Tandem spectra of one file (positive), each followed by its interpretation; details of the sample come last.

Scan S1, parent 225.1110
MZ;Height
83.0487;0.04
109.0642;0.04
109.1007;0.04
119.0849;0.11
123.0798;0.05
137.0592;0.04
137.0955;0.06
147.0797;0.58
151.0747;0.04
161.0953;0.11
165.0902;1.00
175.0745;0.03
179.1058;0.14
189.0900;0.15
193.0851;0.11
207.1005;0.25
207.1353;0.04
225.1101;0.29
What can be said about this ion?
Ion formula C12H17O4+; adduct and structure open. Retention 5.4 min.
Fragment ions: 119.0849 C9H11+; 123.0798 C8H11O+; 137.0592 C8H9O2+; 137.0955 C9H13O+; 147.0797 C10H11O+; 151.0747 C9H11O2+; 161.0953 C11H13O+; 165.0902 C10H13O2+; 179.1058 C11H15O2+; 189.0900 C12H13O2+; 193.0851 C11H13O3+; 207.1005 C12H15O3+; 225.1101 C12H17O4+ (precursor)

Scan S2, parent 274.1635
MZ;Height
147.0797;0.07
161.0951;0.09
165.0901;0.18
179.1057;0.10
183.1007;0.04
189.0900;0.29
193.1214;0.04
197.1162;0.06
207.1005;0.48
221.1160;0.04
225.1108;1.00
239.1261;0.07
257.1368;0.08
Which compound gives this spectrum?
Ion formula C13H24NO5+; adduct and structure open. Retention 5.4 min.
Fragment ions: 147.0797 C10H11O+; 161.0951 C11H13O+; 165.0901 C10H13O2+; 179.1057 C11H15O2+; 189.0900 C12H13O2+; 197.1162 C11H17O3+; 207.1005 C12H15O3+; 225.1108 C12H17O4+; 239.1261 C13H19O4+; 257.1368 C13H21O5+

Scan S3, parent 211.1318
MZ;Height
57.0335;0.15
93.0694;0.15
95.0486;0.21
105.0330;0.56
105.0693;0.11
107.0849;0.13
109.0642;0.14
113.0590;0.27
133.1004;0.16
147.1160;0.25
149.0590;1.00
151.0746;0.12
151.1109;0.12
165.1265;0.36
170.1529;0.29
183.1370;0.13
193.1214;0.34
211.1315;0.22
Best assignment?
Ion formula C12H19O3+; adduct and structure open. May be an in-source fragment. Retention 5.4 min.
Fragment ions: 57.0335 C3H5O+; 93.0694 C7H9+; 95.0486 C6H7O+; 105.0330 C7H5O+; 105.0693 C8H9+; 107.0849 C8H11+; 109.0642 C7H9O+; 113.0590 C6H9O2+; 133.1004 C10H13+; 147.1160 C11H15+; 149.0590 C9H9O2+; 151.0746 C9H11O2+; 151.1109 C10H15O+; 165.1265 C11H17O+; 183.1370 C11H19O2+; 193.1214 C12H17O2+; 211.1315 C12H19O3+ (precursor)

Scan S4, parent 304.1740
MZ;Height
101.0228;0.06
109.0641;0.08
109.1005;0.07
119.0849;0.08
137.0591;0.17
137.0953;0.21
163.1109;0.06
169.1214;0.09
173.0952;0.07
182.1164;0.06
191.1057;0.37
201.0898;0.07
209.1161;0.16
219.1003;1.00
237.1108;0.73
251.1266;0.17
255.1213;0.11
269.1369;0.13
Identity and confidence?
Ion formula C14H26NO6+; adduct and structure open. Retention 5.4 min.
Fragment ions: 101.0228 C4H5O3+; 109.0641 C7H9O+; 109.1005 C8H13+; 119.0849 C9H11+; 137.0591 C8H9O2+; 137.0953 C9H13O+; 163.1109 C11H15O+; 169.1214 C10H17O2+; 173.0952 C12H13O+; 182.1164 C10H16NO2+; 191.1057 C12H15O2+; 201.0898 C13H13O2+; 209.1161 C12H17O3+; 219.1003 C13H15O3+; 237.1108 C13H17O4+; 251.1266 C14H19O4+; 255.1213 C13H19O5+; 269.1369 C14H21O5+

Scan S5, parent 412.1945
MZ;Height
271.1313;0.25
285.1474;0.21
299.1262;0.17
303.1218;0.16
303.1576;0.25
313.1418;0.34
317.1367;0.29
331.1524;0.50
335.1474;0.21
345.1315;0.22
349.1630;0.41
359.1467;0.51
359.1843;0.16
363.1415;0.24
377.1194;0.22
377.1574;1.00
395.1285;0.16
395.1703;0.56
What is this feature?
C20H30NO8+; most likely C20H26O8 as [M+NH4]+. No structure assigned. Retention 5.4 min.
Fragment ions: 271.1313 C17H19O3+; 285.1474 C18H21O3+; 299.1262 C18H19O4+; 303.1218 C17H19O5+; 303.1576 C18H23O4+; 313.1418 C19H21O4+; 317.1367 C18H21O5+; 331.1524 C19H23O5+; 335.1474 C18H23O6+; 345.1315 C19H21O6+; 349.1630 C19H25O6+; 359.1467 C20H23O6+; 363.1415 C19H23O7+; 377.1574 C20H25O7+

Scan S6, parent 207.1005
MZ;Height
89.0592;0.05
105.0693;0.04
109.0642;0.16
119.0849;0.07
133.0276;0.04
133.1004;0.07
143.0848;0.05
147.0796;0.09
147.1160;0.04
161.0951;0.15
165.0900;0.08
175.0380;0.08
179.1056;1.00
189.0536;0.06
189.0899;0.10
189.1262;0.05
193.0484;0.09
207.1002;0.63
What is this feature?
Ion formula C12H15O3+; adduct and structure open. Retention 5.4 min.
Fragment ions: 105.0693 C8H9+; 109.0642 C7H9O+; 119.0849 C9H11+; 133.0276 C8H5O2+; 133.1004 C10H13+; 143.0848 C11H11+; 147.0796 C10H11O+; 161.0951 C11H13O+; 165.0900 C10H13O2+; 179.1056 C11H15O2+; 189.0899 C12H13O2+; 207.1002 C12H15O3+ (precursor)

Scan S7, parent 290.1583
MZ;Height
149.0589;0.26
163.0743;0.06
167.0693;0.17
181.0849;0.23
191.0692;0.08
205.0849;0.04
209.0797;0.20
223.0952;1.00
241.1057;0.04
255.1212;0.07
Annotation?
C13H24NO6+; most likely C13H20O6 as [M+NH4]+. No structure assigned. Retention 5.4 min.
Fragment ions: 149.0589 C9H9O2+; 163.0743 C10H11O2+; 181.0849 C10H13O3+; 191.0692 C11H11O3+; 205.0849 C12H13O3+; 209.0797 C11H13O4+; 223.0952 C12H15O4+; 241.1057 C12H17O5+; 255.1212 C13H19O5+

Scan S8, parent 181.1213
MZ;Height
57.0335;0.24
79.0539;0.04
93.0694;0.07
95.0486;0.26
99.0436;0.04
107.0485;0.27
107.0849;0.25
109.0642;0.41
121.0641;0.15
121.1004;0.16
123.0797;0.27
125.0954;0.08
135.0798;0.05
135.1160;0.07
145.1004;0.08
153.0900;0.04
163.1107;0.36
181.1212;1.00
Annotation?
Ion formula C11H17O2+; adduct and structure open. Retention 5.4 min.
Fragment ions: 57.0335 C3H5O+; 79.0539 C6H7+; 93.0694 C7H9+; 95.0486 C6H7O+; 99.0436 C5H7O2+; 107.0485 C7H7O+; 107.0849 C8H11+; 109.0642 C7H9O+; 121.0641 C8H9O+; 121.1004 C9H13+; 123.0797 C8H11O+; 125.0954 C8H13O+; 135.0798 C9H11O+; 135.1160 C10H15+; 145.1004 C11H13+; 153.0900 C9H13O2+; 163.1107 C11H15O+; 181.1212 C11H17O2+ (precursor)

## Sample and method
Source given for the study: environmental samples
Material: algae extract 45% in marine DOM
Method: laboratory 30
Extract: PPL solid-phase extraction
Project: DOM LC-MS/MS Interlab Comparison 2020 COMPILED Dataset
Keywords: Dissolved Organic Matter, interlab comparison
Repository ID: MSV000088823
